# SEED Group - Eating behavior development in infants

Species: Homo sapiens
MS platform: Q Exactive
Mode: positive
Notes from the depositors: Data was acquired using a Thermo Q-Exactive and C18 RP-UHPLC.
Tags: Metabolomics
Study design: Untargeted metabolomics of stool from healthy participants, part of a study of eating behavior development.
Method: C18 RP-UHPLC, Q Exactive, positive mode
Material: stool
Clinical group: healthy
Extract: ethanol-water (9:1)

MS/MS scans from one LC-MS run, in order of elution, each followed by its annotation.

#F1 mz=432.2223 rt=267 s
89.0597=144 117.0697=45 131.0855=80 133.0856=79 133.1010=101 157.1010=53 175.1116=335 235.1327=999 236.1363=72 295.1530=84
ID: Likely formula C20H30O9 ([M+NH4]+, ion C20H34NO9+). Class: Carboxylic acids and derivatives.
Assigned peaks: m/z 89.0597 C4H9O2+ | m/z 117.0697 C9H9+ | m/z 131.0855 C10H11+ | m/z 157.1010 C12H13+ | m/z 175.1116 C12H15O+ | m/z 235.1327 C14H19O3+ | m/z 295.1530 C16H23O5+

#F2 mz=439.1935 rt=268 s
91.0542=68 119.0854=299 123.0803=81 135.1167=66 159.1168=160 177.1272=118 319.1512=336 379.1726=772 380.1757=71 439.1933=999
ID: Likely formula C20H32O9 ([M+Na]+, ion C20H32NaO9+). Class: Carboxylic acids and derivatives.
Assigned peaks: m/z 91.0542 C7H7+ | m/z 119.0854 C9H11+ | m/z 123.0803 C8H11O+ | m/z 135.1167 C10H15+ | m/z 159.1168 C12H15+ | m/z 177.1272 C12H17O+ | m/z 319.1512 C16H24NaO5+ | m/z 379.1726 C18H28NaO7+ (C2H4O2 lost) | m/z 439.1933 C20H32NaO9+ precursor

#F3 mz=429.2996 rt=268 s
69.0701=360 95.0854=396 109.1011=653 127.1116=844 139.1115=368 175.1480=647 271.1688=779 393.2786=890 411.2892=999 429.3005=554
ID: Ion formula C27H41O4+; adduct and structure open.
Assigned peaks: m/z 69.0701 C5H9+ | m/z 95.0854 C7H11+ | m/z 109.1011 C8H13+ | m/z 127.1116 C8H15O+ | m/z 139.1115 C9H15O+ | m/z 175.1480 C13H19+ | m/z 271.1688 C18H23O2+ | m/z 393.2786 C27H37O2+ (2 H2O lost) | m/z 411.2892 C27H39O3+ (H2O lost) | m/z 429.3005 C27H41O4+ precursor
